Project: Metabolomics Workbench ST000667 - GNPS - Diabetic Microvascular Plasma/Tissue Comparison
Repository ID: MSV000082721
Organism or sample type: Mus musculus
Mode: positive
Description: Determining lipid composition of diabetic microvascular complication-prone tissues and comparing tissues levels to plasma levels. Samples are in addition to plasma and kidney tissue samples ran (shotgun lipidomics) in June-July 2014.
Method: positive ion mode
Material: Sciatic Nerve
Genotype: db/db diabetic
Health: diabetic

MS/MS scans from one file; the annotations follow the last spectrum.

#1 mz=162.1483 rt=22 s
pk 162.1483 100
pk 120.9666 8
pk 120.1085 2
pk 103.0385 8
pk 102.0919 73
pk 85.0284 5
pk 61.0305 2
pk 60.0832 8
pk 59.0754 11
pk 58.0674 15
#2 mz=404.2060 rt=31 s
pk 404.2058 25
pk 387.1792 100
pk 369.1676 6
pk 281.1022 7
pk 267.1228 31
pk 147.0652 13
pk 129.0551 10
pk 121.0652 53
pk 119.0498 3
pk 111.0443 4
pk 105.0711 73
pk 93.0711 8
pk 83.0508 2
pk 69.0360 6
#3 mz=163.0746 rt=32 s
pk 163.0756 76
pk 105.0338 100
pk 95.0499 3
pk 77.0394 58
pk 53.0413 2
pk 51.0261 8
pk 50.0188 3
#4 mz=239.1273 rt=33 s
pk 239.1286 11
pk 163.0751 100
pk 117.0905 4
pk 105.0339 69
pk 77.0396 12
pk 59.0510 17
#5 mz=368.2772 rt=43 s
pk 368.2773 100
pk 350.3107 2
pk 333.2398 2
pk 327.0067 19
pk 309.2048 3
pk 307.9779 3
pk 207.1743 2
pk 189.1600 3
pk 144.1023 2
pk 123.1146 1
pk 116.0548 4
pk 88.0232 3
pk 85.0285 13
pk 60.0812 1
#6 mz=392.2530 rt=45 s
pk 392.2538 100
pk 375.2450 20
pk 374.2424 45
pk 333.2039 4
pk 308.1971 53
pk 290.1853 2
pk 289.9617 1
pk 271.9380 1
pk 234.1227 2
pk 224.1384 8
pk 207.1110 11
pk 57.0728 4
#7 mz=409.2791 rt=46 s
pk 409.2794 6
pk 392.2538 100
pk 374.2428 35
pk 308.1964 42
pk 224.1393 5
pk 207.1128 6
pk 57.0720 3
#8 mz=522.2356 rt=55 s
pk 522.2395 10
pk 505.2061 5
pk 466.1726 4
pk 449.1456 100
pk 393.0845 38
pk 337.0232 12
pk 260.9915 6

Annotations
1 (162.1483): Composition C8H20NO2+; not identified further.
Peak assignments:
102.0919 C5H12NO+ (C3H8O lost)
162.1483 C8H20NO2+ (precursor)
Possible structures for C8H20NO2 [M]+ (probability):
CCCOC(O)C[N+](C)(C)C (in silico): 0.14
CC(C)OC(O)C[N+](C)(C)C (in silico): 0.07
2,4-dihydroxypentyl(trimethyl)azanium, CC(O)CC(O)C[N+](C)(C)C: 0.04
not listed: 0.75
2 (404.2060): Likely formula C22H26O6 ([M+NH4]+, ion C22H30NO6+).
Peak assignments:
121.0652 C8H9O+
129.0551 C6H9O3+
147.0652 C6H11O4+
267.1228 C14H19O5+
281.1022 C14H17O6+
369.1676 C22H25O5+ (H2O + NH3 lost)
387.1792 C22H27O6+ (NH3 lost)
404.2058 C22H30NO6+ (precursor)
Possible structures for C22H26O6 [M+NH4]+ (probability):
Cc1ccc(C2OC3COC(c4ccc(C)cc4)OC3C(C(O)CO)O2)cc1: 0.47
Cc1cccc(C2OC3COC(c4cccc(C)c4)OC3C(C(O)CO)O2)c1: 0.06
Cc1ccccc1C1OC2COC(c3ccccc3C)OC2C(C(O)CO)O1: 0.05
Cc1ccc(C2OCC(C3OC(c4ccc(C)cc4)OC3C(O)CO)O2)cc1: 0.04
not listed: 0.38
3 (163.0746): Composition C10H11O2+; not identified further. Possibly formed in the source.
Peak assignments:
77.0394 C6H5+ (C4H6O2 lost)
105.0338 C7H5O+ (C3H6O lost)
163.0756 C10H11O2+ (precursor)
4 (239.1273): Likely formula C13H18O4 ([M+H]+, ion C13H19O4+). Class: Benzene and substituted derivatives.
Peak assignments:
77.0396 C6H5+
105.0339 C7H5O+
117.0905 C6H13O2+
163.0751 C10H11O2+ (C3H8O2 lost)
239.1286 C13H19O4+ (precursor)
Possible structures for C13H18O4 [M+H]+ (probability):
1-(2-hydroxypropoxy)propan-2-yl benzoate, CC(O)COCC(C)OC(=O)c1ccccc1: 0.30
3-(3-hydroxypropoxy)propyl benzoate, O=C(OCCCOCCCO)c1ccccc1: 0.12
2-(2-hydroxypropoxy)propyl benzoate, CC(O)COC(C)COC(=O)c1ccccc1: 0.06
1-(1-hydroxypropan-2-yloxy)propan-2-yl benzoate, CC(CO)OCC(C)OC(=O)c1ccccc1: 0.06
2-(1-hydroxypropan-2-yloxy)propyl benzoate, CC(CO)OC(C)COC(=O)c1ccccc1: 0.03
not listed: 0.43
5 (368.2772): [M+H]+ of CAR 14:2, C21H37NO4 (rule-based lipid annotation).
Peak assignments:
60.0812 C3H10N+
85.0285 C4H5O2+
144.1023 C7H14NO2+
207.1743 C14H23O+
309.2048 C18H29O4+ (C3H9N lost)
368.2773 C21H38NO4+ (precursor)
6 (392.2530): Likely formula C21H33N3O4 ([M+H]+, ion C21H34N3O4+). Class: Benzene and substituted derivatives.
Peak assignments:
224.1384 C11H18N3O2+
290.1853 C16H24N3O2+
308.1971 C16H26N3O3+ (C5H8O lost)
374.2424 C21H32N3O3+ (H2O lost)
392.2538 C21H34N3O4+ (precursor)
Possible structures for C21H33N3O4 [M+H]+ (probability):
CC(C)(C)C(=O)Nc1cc(NC(=O)C(C)(C)C)c(O)c(NC(=O)C(C)(C)C)c1 (in silico): 0.04
CC(C)CC(=O)Nc1cc(NC(=O)CC(C)C)c(O)c(NC(=O)CC(C)C)c1 (in silico): 0.04
CCCCC(=O)Nc1cc(NC(=O)CCCC)c(O)c(NC(=O)CCCC)c1 (in silico): 0.03
not listed: 0.89
7 (409.2791): Tentative composition C21H37N4O4+.
Peak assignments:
207.1128 C11H15N2O2+
224.1393 C11H18N3O2+
308.1964 C16H26N3O3+
374.2428 C21H32N3O3+ (H2O + NH3 lost)
392.2538 C21H34N3O4+ (NH3 lost)
409.2794 C21H37N4O4+ (precursor)
8 (522.2356): No confident match or formula.
